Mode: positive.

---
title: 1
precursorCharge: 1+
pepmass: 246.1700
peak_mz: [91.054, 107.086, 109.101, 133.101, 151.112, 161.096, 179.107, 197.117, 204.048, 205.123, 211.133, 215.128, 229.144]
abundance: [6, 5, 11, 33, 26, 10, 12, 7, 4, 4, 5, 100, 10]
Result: The ion is C12H24NO4+. Estimated probability 1.00. Elutes at 10.4 min.
Peak formulas, by exact mass: 91.054: C7H7+ | 107.086: C8H11+ | 109.101: C8H13+ | 133.101: C10H13+ | 151.112: C10H15O+ (loss of C2H9NO3) | 161.096: C11H13O+ (loss of CH11NO3) | 179.107: C11H15O2+ (loss of CH9NO2) | 197.117: C11H17O3+ (loss of CH7NO) | 211.133: C12H19O3+ (loss of H2O + NH3) | 215.128: C11H19O4+ (loss of CH5N) | 229.144: C12H21O4+ (loss of NH3)

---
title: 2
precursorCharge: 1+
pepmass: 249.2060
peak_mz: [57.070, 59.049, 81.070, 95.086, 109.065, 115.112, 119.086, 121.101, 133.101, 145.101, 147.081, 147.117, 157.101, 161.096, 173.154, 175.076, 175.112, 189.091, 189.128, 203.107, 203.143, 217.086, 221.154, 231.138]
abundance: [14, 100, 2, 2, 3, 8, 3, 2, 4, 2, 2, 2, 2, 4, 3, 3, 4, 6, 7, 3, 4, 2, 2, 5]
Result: Likely formula C13H28O4 ([M+H]+, ion C13H29O4+). Estimated probability 0.96. Elutes at 10.5 min.
Peak formulas, by exact mass: 57.070: C4H9+ | 59.049: C3H7O+ | 115.112: C7H15O+

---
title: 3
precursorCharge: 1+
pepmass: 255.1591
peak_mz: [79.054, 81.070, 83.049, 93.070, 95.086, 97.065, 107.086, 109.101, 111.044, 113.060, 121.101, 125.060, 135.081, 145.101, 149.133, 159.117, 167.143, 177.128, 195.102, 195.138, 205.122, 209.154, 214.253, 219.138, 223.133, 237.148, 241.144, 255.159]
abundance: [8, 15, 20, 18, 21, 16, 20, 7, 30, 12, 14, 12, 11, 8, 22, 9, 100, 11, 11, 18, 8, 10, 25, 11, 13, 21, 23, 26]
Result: The ion is C14H23O4+. Estimated probability 1.00. Elutes at 10.6 min.
Peak formulas, by exact mass: 79.054: C6H7+ | 81.070: C6H9+ | 83.049: C5H7O+ | 93.070: C7H9+ | 95.086: C7H11+ | 97.065: C6H9O+ | 107.086: C8H11+ | 109.101: C8H13+ | 111.044: C6H7O2+ | 113.060: C6H9O2+ | 121.101: C9H13+ | 125.060: C7H9O2+ | 135.081: C9H11O+ | 145.101: C11H13+ | 149.133: C11H17+ | 159.117: C12H15+ (loss of C2H8O4) | 167.143: C11H19O+ (loss of C3H4O3) | 177.128: C12H17O+ (loss of C2H6O3) | 195.102: C11H15O3+ (loss of C3H8O) | 195.138: C12H19O2+ (loss of C2H4O2) | 205.122: C13H17O2+ (loss of CH6O2) | 209.154: C13H21O2+ (loss of CH2O2) | 219.138: C14H19O2+ (loss of 2 H2O) | 223.133: C13H19O3+ (loss of CH4O) | 237.148: C14H21O3+ (loss of H2O) | 241.144: C13H21O4+ (loss of CH2) | 255.159: precursor

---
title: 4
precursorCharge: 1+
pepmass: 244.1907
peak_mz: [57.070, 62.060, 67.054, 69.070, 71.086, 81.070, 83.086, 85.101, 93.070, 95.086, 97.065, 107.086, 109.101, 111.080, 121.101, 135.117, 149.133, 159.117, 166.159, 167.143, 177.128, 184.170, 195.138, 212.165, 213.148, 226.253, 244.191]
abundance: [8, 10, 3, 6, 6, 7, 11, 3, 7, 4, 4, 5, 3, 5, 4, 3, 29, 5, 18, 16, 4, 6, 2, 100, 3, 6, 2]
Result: Likely formula C13H25NO3 ([M+H]+, ion C13H26NO3+). Estimated probability 0.98. Elutes at 10.5 min.
Peak formulas, by exact mass: 57.070: C4H9+ | 62.060: C2H8NO+ | 69.070: C5H9+ | 71.086: C5H11+ | 81.070: C6H9+ | 83.086: C6H11+ | 93.070: C7H9+ | 97.065: C6H9O+ | 107.086: C8H11+ | 111.080: C7H11O+ | 149.133: C11H17+ (loss of C2H9NO3) | 159.117: C12H15+ (loss of CH11NO3) | 166.159: C11H20N+ (loss of C2H6O3) | 167.143: C11H19O+ (loss of C2H7NO2) | 184.170: C11H22NO+ (loss of C2H4O2) | 212.165: C12H22NO2+ (loss of CH4O) | 244.191: precursor

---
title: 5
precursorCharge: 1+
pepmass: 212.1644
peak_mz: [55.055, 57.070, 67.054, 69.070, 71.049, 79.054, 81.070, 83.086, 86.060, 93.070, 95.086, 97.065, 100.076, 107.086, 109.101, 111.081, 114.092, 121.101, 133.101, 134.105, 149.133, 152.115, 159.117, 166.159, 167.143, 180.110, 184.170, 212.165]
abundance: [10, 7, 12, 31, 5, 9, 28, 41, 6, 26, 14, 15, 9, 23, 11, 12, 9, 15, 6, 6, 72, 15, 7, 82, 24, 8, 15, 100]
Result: Level 3: related to the [M+H-H2O]+ ion of Dodecanedioic acid, O=C(O)CCCCCCCCCCC(=O)O, with +HN -O (-0.9840 Da). Ion formula C12H22NO2+. The scaffold is a hypothesis. May be an in-source fragment of scan 4. Elutes at 10.5 min.
Peak formulas, by exact mass: 55.055: C4H7+ | 57.070: C4H9+ | 67.054: C5H7+ | 69.070: C5H9+ | 71.049: C4H7O+ | 79.054: C6H7+ | 81.070: C6H9+ | 83.086: C6H11+ | 93.070: C7H9+ | 95.086: C7H11+ | 97.065: C6H9O+ | 107.086: C8H11+ | 109.101: C8H13+ | 111.081: C7H11O+ | 114.092: C6H12NO+ (loss of C6H10O) | 121.101: C9H13+ (loss of C3H9NO2) | 133.101: C10H13+ (loss of C2H9NO2) | 149.133: C11H17+ (loss of CH5NO2) | 159.117: C12H15+ (loss of 2 H2O + NH3) | 166.159: C11H20N+ (loss of CH2O2) | 167.143: C11H19O+ (loss of CH3NO) | 212.165: precursor

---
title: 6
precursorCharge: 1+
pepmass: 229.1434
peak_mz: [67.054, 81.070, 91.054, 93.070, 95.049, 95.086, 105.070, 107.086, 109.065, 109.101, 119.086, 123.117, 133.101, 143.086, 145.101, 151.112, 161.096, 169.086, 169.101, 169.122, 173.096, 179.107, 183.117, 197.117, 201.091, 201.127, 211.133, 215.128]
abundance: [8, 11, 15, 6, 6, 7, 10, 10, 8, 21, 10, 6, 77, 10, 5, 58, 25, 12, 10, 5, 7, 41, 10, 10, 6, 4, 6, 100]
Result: Likely formula C12H20O4 ([M+H]+, ion C12H21O4+). Estimated probability 0.98. Elutes at 10.5 min.
Peak formulas, by exact mass: 67.054: C5H7+ | 81.070: C6H9+ | 91.054: C7H7+ | 93.070: C7H9+ | 95.049: C6H7O+ | 95.086: C7H11+ | 105.070: C8H9+ | 107.086: C8H11+ | 109.065: C7H9O+ | 109.101: C8H13+ | 119.086: C9H11+ | 123.117: C9H15+ | 133.101: C10H13+ (loss of C2H8O4) | 143.086: C11H11+ (loss of CH10O4) | 145.101: C11H13+ (loss of CH8O4) | 151.112: C10H15O+ (loss of C2H6O3) | 161.096: C11H13O+ (loss of CH8O3) | 169.086: C9H13O3+ (loss of C3H8O) | 169.122: C10H17O2+ (loss of C2H4O2) | 179.107: C11H15O2+ (loss of CH6O2) | 197.117: C11H17O3+ (loss of CH4O) | 211.133: C12H19O3+ (loss of H2O) | 215.128: C11H19O4+ (loss of CH2)

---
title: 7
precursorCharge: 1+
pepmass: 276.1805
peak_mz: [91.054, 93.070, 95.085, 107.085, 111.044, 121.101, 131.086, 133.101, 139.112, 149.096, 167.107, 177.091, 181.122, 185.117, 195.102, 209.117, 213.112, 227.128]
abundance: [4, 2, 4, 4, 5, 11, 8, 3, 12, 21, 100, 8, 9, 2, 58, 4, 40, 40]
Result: The ion is C13H26NO5+. Estimated probability 1.00. Elutes at 10.6 min.
Peak formulas, by exact mass: 91.054: C7H7+ | 111.044: C6H7O2+ | 121.101: C9H13+ | 131.086: C10H11+ | 139.112: C9H15O+ | 149.096: C10H13O+ | 167.107: C10H15O2+ | 177.091: C11H13O2+ (loss of C2H13NO3) | 181.122: C11H17O2+ (loss of C2H9NO3) | 195.102: C11H15O3+ (loss of C2H11NO2) | 213.112: C11H17O4+ (loss of C2H9NO) | 227.128: C12H19O4+ (loss of CH7NO)

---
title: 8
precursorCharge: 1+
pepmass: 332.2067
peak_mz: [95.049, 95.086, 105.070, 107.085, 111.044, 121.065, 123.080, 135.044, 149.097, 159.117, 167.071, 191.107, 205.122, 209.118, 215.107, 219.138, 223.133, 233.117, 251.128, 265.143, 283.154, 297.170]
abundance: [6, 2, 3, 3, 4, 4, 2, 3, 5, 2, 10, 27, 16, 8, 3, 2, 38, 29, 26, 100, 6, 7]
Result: Likely formula C16H26O6 ([M+NH4]+, ion C16H30NO6+). Estimated probability 0.99. Elutes at 10.7 min.
Peak formulas, by exact mass: 95.049: C6H7O+ | 149.097: C10H13O+ | 167.071: C9H11O3+ | 205.122: C13H17O2+ | 223.133: C13H19O3+ | 233.117: C14H17O3+ (loss of C2H13NO3) | 251.128: C14H19O4+ (loss of C2H11NO2) | 265.143: C15H21O4+ (loss of CH9NO2) | 283.154: C15H23O5+ (loss of CH7NO) | 297.170: C16H25O5+ (loss of H2O + NH3)

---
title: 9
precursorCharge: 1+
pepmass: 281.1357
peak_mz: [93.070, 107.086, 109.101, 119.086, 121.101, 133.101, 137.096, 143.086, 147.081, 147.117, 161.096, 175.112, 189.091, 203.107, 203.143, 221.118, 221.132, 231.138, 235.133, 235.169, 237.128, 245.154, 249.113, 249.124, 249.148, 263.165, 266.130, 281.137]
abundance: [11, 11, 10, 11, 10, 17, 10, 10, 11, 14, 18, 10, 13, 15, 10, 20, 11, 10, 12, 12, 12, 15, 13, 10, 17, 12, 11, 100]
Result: Likely formula C13H22O5 ([M+Na]+, ion C13H22NaO5+). This ion alone may not settle the call. Estimated probability 0.91. Elutes at 10.6 min.
Peak formulas, by exact mass: 93.070: C7H9+ | 107.086: C8H11+ | 109.101: C8H13+ | 119.086: C9H11+ | 121.101: C9H13+ | 133.101: C10H13+ | 137.096: C9H13O+ | 143.086: C11H11+ | 147.081: C10H11O+ | 147.117: C11H15+ | 161.096: C11H13O+ | 175.112: C12H15O+ | 189.091: C12H13O2+ (loss of CH9NaO3) | 203.107: C13H15O2+ (loss of H7NaO3) | 221.118: C13H17O3+ (loss of H5NaO2) | 281.137: precursor

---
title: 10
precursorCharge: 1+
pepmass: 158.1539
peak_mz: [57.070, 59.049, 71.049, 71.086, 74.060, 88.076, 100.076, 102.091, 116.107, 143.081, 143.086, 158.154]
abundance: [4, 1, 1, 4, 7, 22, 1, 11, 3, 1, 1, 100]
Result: Likely formula C9H19NO ([M+H]+, ion C9H20NO+). Estimated probability 0.93. Elutes at 10.5 min.
Peak formulas, by exact mass: 57.070: C4H9+ | 59.049: C3H7O+ (loss of C6H13N) | 71.086: C5H11+ (loss of C4H9NO) | 74.060: C3H8NO+ (loss of C6H12) | 88.076: C4H10NO+ (loss of C5H10) | 100.076: C5H10NO+ (loss of C4H10) | 102.091: C5H12NO+ (loss of C4H8) | 116.107: C6H14NO+ (loss of C3H6) | 158.154: precursor

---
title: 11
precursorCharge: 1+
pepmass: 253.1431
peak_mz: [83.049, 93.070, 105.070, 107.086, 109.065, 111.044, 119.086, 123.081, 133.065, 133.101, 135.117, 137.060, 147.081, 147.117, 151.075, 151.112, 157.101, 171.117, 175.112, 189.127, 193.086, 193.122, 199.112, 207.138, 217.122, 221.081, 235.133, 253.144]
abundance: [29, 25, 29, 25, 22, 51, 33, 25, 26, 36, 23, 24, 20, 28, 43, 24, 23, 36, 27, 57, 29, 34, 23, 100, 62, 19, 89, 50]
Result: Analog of 3a-hydroxy-3,5a,9-trimethyl-2H,3H,3aH,4H,5H,5aH,6H,7H,8H,9bH-naphtho[1,2-b]furan-2-one (CC1=C2C3OC(=O)C(C)C3(O)CCC2(C)CCC1); mass difference +1.9793, +O -CH2. Formula C14H20O4, [M+H]+. The scaffold is a hypothesis. Elutes at 10.3 min.
Peak formulas, by exact mass: 83.049: C5H7O+ | 93.070: C7H9+ | 105.070: C8H9+ | 107.086: C8H11+ | 109.065: C7H9O+ | 111.044: C6H7O2+ | 119.086: C9H11+ | 123.081: C8H11O+ | 133.065: C9H9O+ | 133.101: C10H13+ | 135.117: C10H15+ | 137.060: C8H9O2+ | 147.081: C10H11O+ | 147.117: C11H15+ | 151.075: C9H11O2+ | 151.112: C10H15O+ | 157.101: C12H13+ (loss of C2H8O4) | 189.127: C13H17O+ (loss of CH2O2 + H2O) | 207.138: C13H19O2+ (loss of CH2O2) | 217.122: C14H17O2+ (loss of 2 H2O) | 235.133: C14H19O3+ (loss of H2O) | 253.144: precursor

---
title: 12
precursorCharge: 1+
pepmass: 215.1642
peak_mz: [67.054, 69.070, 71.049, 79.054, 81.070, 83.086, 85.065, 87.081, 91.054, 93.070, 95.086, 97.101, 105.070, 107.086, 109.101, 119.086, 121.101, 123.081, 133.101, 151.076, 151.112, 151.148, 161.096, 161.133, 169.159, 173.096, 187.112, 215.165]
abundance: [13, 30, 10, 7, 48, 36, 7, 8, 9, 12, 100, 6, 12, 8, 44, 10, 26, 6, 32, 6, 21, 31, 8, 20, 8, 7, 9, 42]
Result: Likely formula C12H22O3 ([M+H]+, ion C12H23O3+). Estimated probability 0.86. Elutes at 10.5 min.
Peak formulas, by exact mass: 67.054: C5H7+ | 69.070: C5H9+ | 71.049: C4H7O+ | 79.054: C6H7+ | 81.070: C6H9+ | 83.086: C6H11+ | 85.065: C5H9O+ | 87.081: C5H11O+ | 91.054: C7H7+ | 93.070: C7H9+ | 95.086: C7H11+ | 97.101: C7H13+ | 105.070: C8H9+ | 107.086: C8H11+ | 109.101: C8H13+ | 119.086: C9H11+ (loss of C3H12O3) | 121.101: C9H13+ (loss of C3H10O3) | 133.101: C10H13+ (loss of C2H10O3) | 151.112: C10H15O+ (loss of C2H8O2) | 151.148: C11H19+ (loss of CH2O2 + H2O) | 161.133: C12H17+ (loss of 3 H2O) | 169.159: C11H21O+ (loss of CH2O2) | 215.165: precursor

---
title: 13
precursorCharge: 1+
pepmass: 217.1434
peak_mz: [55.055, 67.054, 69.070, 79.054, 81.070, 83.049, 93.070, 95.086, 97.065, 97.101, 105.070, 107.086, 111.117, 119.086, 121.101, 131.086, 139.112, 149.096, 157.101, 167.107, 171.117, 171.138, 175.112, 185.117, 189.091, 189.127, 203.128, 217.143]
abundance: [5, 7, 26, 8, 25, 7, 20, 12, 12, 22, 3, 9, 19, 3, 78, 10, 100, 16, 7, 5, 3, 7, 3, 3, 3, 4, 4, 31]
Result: [M+H]+, C11H20O4, COC(=O)CCCCCCCCC(=O)O, 10-Methoxy-10-oxodecanoic acid [level 2] Lipid shorthand: FA 10:1;O2 methyl ester. Elutes at 10.4 min.
Peak formulas, by exact mass: 55.055: C4H7+ | 67.054: C5H7+ | 69.070: C5H9+ | 79.054: C6H7+ | 81.070: C6H9+ | 83.049: C5H7O+ | 93.070: C7H9+ | 95.086: C7H11+ | 97.065: C6H9O+ | 97.101: C7H13+ | 105.070: C8H9+ | 107.086: C8H11+ | 111.117: C8H15+ | 119.086: C9H11+ (loss of C2H10O4) | 121.101: C9H13+ (loss of C2H8O4) | 131.086: C10H11+ (loss of CH10O4) | 139.112: C9H15O+ (loss of C2H6O3) | 149.096: C10H13O+ (loss of CH8O3) | 167.107: C10H15O2+ (loss of CH6O2) | 171.138: C10H19O2+ (loss of CH2O2) | 185.117: C10H17O3+ (loss of CH4O) | 203.128: C10H19O4+ (loss of CH2) | 217.143: precursor

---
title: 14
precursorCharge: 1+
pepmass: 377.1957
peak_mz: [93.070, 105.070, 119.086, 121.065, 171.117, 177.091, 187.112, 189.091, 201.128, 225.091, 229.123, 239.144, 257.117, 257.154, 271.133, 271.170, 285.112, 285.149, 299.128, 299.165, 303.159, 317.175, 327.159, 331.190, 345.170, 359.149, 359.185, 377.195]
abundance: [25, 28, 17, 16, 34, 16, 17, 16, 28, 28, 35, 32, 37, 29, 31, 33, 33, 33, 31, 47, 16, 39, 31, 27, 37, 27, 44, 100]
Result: Likely formula C21H28O6 ([M+H]+, ion C21H29O6+). Estimated probability 0.83. Elutes at 10.7 min.
Chance of each structure for C21H28O6 [M+H]+: picrasin B, COC1=C(C)C2CC(=O)OC3CC4C(C)CC(O)C(=O)C4(C)C(C1=O)C32C, p=13% | none of these, p=87%
Peak formulas, by exact mass: 93.070: C7H9+ | 105.070: C8H9+ | 119.086: C9H11+ | 121.065: C8H9O+ | 171.117: C13H15+ | 177.091: C11H13O2+ | 187.112: C13H15O+ | 189.091: C12H13O2+ | 201.128: C14H17O+ | 229.123: C15H17O2+ | 239.144: C17H19O+ | 257.117: C16H17O3+ | 257.154: C17H21O2+ | 271.133: C17H19O3+ | 271.170: C18H23O2+ | 285.149: C18H21O3+ (loss of C3H8O3) | 299.128: C18H19O4+ (loss of C3H10O2) | 299.165: C19H23O3+ (loss of C2H6O3) | 303.159: C18H23O4+ (loss of C3H6O2) | 317.175: C19H25O4+ (loss of C2H4O2) | 327.159: C20H23O4+ (loss of CH6O2) | 331.190: C20H27O4+ (loss of CH2O2) | 345.170: C20H25O5+ (loss of CH4O) | 359.185: C21H27O5+ (loss of H2O) | 377.195: precursor

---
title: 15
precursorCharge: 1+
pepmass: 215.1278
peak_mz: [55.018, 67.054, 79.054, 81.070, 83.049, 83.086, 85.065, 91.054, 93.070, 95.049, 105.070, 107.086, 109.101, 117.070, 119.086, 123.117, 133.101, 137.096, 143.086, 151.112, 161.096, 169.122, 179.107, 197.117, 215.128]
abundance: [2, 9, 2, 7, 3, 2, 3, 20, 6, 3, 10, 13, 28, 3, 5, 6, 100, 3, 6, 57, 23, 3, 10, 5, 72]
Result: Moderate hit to 2-Undecenedioic acid, O=C(O)C=CCCCCCCCC(=O)O; C11H18O4 as [M+H]+. The formula is firmer than the structure. Elutes at 10.4 min.
Peak formulas, by exact mass: 79.054: C6H7+ | 81.070: C6H9+ | 83.049: C5H7O+ | 85.065: C5H9O+ | 91.054: C7H7+ | 93.070: C7H9+ | 95.049: C6H7O+ | 105.070: C8H9+ | 107.086: C8H11+ | 109.101: C8H13+ | 123.117: C9H15+ (loss of C2H4O4) | 133.101: C10H13+ (loss of CH6O4) | 151.112: C10H15O+ (loss of CH2O2 + H2O) | 215.128: precursor

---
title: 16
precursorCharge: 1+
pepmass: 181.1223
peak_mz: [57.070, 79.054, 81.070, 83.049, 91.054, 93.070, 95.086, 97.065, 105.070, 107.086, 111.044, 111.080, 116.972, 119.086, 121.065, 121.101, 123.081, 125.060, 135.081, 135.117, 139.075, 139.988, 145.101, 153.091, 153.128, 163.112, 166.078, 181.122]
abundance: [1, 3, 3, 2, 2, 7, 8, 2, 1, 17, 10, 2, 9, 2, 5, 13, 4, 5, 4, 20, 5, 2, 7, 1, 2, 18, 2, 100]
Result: Level 2: Dihydroactinidiolide | C11H16O2 | [M+H]+ | CC1(C)CCCC2(C)OC(=O)C=C12. Elutes at 10.6 min.
Peak formulas, by exact mass: 57.070: C4H9+ | 79.054: C6H7+ | 81.070: C6H9+ | 91.054: C7H7+ (loss of C4H10O2) | 93.070: C7H9+ (loss of C4H8O2) | 95.086: C7H11+ (loss of C4H6O2) | 97.065: C6H9O+ (loss of C5H8O) | 105.070: C8H9+ (loss of C3H8O2) | 107.086: C8H11+ (loss of C3H6O2) | 111.044: C6H7O2+ (loss of C5H10) | 119.086: C9H11+ (loss of C2H6O2) | 121.065: C8H9O+ (loss of C3H8O) | 121.101: C9H13+ (loss of C2H4O2) | 123.081: C8H11O+ (loss of C3H6O) | 125.060: C7H9O2+ (loss of C4H8) | 135.117: C10H15+ (loss of CH2O2) | 139.075: C8H11O2+ (loss of C3H6) | 145.101: C11H13+ (loss of 2 H2O) | 153.128: C10H17O+ (loss of CO) | 163.112: C11H15O+ (loss of H2O) | 181.122: precursor

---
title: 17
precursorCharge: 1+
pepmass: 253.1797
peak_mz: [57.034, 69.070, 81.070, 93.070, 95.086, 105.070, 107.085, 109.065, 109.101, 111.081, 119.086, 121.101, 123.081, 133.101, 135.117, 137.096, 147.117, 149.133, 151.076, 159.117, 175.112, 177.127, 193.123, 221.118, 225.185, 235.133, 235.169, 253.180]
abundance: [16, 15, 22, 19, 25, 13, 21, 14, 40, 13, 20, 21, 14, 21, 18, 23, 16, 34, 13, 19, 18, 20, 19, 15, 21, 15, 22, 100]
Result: The ion is C15H25O3+. Estimated probability 0.99. Elutes at 10.7 min.
Peak formulas, by exact mass: 57.034: C3H5O+ | 69.070: C5H9+ | 81.070: C6H9+ | 93.070: C7H9+ | 95.086: C7H11+ | 105.070: C8H9+ | 107.085: C8H11+ | 109.065: C7H9O+ | 109.101: C8H13+ | 111.081: C7H11O+ | 119.086: C9H11+ | 121.101: C9H13+ | 123.081: C8H11O+ | 133.101: C10H13+ | 135.117: C10H15+ | 137.096: C9H13O+ | 147.117: C11H15+ | 149.133: C11H17+ | 151.076: C9H11O2+ | 159.117: C12H15+ (loss of C3H10O3) | 175.112: C12H15O+ (loss of C3H10O2) | 177.127: C12H17O+ (loss of C3H8O2) | 193.123: C12H17O2+ (loss of C3H8O) | 225.185: C14H25O2+ (loss of CO) | 235.169: C15H23O2+ (loss of H2O) | 253.180: precursor

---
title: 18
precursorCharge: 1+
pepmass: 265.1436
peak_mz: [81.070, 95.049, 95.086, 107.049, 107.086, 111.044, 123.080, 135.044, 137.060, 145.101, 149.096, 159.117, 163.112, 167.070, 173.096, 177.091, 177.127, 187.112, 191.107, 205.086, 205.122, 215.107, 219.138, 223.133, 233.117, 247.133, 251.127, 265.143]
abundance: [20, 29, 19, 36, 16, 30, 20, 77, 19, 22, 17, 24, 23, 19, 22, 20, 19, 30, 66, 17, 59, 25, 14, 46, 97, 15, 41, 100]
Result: The ion is C15H21O4+. Estimated probability 1.00. Elutes at 10.7 min.
Peak formulas, by exact mass: 81.070: C6H9+ | 95.049: C6H7O+ | 95.086: C7H11+ | 107.049: C7H7O+ | 107.086: C8H11+ | 111.044: C6H7O2+ | 123.080: C8H11O+ | 135.044: C8H7O2+ | 137.060: C8H9O2+ | 145.101: C11H13+ | 149.096: C10H13O+ | 159.117: C12H15+ | 163.112: C11H15O+ | 167.070: C9H11O3+ (loss of C6H10O) | 173.096: C12H13O+ (loss of C3H8O3) | 177.091: C11H13O2+ (loss of C4H8O2) | 177.127: C12H17O+ (loss of C3H4O3) | 187.112: C13H15O+ (loss of C2H6O3) | 191.107: C12H15O2+ (loss of C3H6O2) | 205.086: C12H13O3+ (loss of C3H8O) | 205.122: C13H17O2+ (loss of C2H4O2) | 215.107: C14H15O2+ (loss of CH6O2) | 219.138: C14H19O2+ (loss of CH2O2) | 223.133: C13H19O3+ (loss of C2H2O) | 233.117: C14H17O3+ (loss of CH4O) | 247.133: C15H19O3+ (loss of H2O) | 251.127: C14H19O4+ (loss of CH2) | 265.143: precursor

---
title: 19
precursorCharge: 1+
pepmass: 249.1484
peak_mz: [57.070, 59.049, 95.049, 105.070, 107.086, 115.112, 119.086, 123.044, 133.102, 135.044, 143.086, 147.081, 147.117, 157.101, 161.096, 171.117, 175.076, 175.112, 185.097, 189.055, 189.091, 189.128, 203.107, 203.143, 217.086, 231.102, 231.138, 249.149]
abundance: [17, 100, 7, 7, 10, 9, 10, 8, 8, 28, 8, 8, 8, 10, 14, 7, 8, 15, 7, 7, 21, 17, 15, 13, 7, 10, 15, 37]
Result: The ion is C15H21O3+. Estimated probability 1.00. Elutes at 10.4 min.
Peak formulas, by exact mass: 57.070: C4H9+ | 59.049: C3H7O+ | 95.049: C6H7O+ | 105.070: C8H9+ | 107.086: C8H11+ | 115.112: C7H15O+ | 119.086: C9H11+ | 123.044: C7H7O2+ | 133.102: C10H13+ | 135.044: C8H7O2+ | 143.086: C11H11+ | 147.081: C10H11O+ | 147.117: C11H15+ | 157.101: C12H13+ (loss of C3H8O3) | 161.096: C11H13O+ (loss of C4H8O2) | 171.117: C13H15+ (loss of C2H6O3) | 175.076: C11H11O2+ (loss of C4H10O) | 175.112: C12H15O+ (loss of C3H6O2) | 185.097: C13H13O+ (loss of C2H8O2) | 189.091: C12H13O2+ (loss of C3H8O) | 189.128: C13H17O+ (loss of C2H4O2) | 203.107: C13H15O2+ (loss of C2H6O) | 203.143: C14H19O+ (loss of CH2O2) | 231.138: C15H19O2+ (loss of H2O) | 249.149: precursor

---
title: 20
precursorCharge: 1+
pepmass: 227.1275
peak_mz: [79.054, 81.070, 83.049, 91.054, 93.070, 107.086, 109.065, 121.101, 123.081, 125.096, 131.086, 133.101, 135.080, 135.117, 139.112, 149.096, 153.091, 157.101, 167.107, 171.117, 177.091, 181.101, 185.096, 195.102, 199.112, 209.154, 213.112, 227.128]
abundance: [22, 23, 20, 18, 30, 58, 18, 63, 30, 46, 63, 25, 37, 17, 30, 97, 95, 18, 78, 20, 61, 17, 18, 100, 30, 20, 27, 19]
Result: The ion is C12H19O4+. Estimated probability 1.00. Elutes at 10.4 min.
Peak formulas, by exact mass: 79.054: C6H7+ | 81.070: C6H9+ | 83.049: C5H7O+ | 91.054: C7H7+ | 93.070: C7H9+ | 107.086: C8H11+ | 109.065: C7H9O+ | 121.101: C9H13+ | 123.081: C8H11O+ | 125.096: C8H13O+ | 131.086: C10H11+ (loss of C2H8O4) | 133.101: C10H13+ (loss of C2H6O4) | 135.080: C9H11O+ (loss of C3H8O3) | 135.117: C10H15+ (loss of C2H4O4) | 139.112: C9H15O+ (loss of C3H4O3) | 149.096: C10H13O+ (loss of C2H6O3) | 153.091: C9H13O2+ (loss of C3H6O2) | 167.107: C10H15O2+ (loss of C2H4O2) | 177.091: C11H13O2+ (loss of CH6O2) | 195.102: C11H15O3+ (loss of CH4O) | 213.112: C11H17O4+ (loss of CH2) | 227.128: precursor

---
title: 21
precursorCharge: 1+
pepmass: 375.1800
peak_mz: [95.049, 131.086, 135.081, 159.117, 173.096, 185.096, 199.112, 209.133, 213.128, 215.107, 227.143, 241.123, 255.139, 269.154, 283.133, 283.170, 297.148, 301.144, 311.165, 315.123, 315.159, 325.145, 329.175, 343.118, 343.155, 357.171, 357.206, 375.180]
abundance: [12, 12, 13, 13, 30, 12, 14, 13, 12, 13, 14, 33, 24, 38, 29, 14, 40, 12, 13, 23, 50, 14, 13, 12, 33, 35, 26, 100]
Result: The ion is C21H27O6+. Estimated probability 1.00. Elutes at 10.5 min.
Peak formulas, by exact mass: 95.049: C6H7O+ | 131.086: C10H11+ | 135.081: C9H11O+ | 159.117: C12H15+ | 173.096: C12H13O+ | 185.096: C13H13O+ | 199.112: C14H15O+ | 209.133: C16H17+ | 213.128: C15H17O+ | 215.107: C14H15O2+ | 227.143: C16H19O+ | 241.123: C16H17O2+ | 255.139: C17H19O2+ | 269.154: C18H21O2+ | 283.133: C18H19O3+ (loss of C3H8O3) | 283.170: C19H23O2+ (loss of C2H4O4) | 297.148: C19H21O3+ (loss of C2H6O3) | 301.144: C18H21O4+ (loss of C3H6O2) | 311.165: C20H23O3+ (loss of CH2O2 + H2O) | 315.123: C18H19O5+ (loss of C3H8O) | 315.159: C19H23O4+ (loss of C2H4O2) | 325.145: C20H21O4+ (loss of CH6O2) | 329.175: C20H25O4+ (loss of CH2O2) | 343.155: C20H23O5+ (loss of CH4O) | 357.171: C21H25O5+ (loss of H2O) | 375.180: precursor

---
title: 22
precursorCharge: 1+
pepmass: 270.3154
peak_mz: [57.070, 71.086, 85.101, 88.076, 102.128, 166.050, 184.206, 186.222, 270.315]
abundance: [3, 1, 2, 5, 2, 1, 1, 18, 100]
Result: The ion is C18H40N+. Estimated probability 1.00. Elutes at 10.6 min.
Peak formulas, by exact mass: 57.070: C4H9+ | 71.086: C5H11+ | 85.101: C6H13+ | 102.128: C6H16N+ | 184.206: C12H26N+ (loss of C6H14) | 186.222: C12H28N+ (loss of C6H12) | 270.315: precursor

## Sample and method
Listed for the study as a whole: Synechococcus, environmental samples
Acquired on: Q Exactive
Preparation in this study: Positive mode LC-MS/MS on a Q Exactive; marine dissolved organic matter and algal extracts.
Study design: Interlaboratory comparison of LC-MS/MS profiling of marine dissolved organic matter and algal extracts. Samples from one lab were run in positive mode with replicate injections.
Run details: method: positive mode MS/MS, Q Exactive
Data set: DOM Interlab-LCMS 2021 - lab22
MassIVE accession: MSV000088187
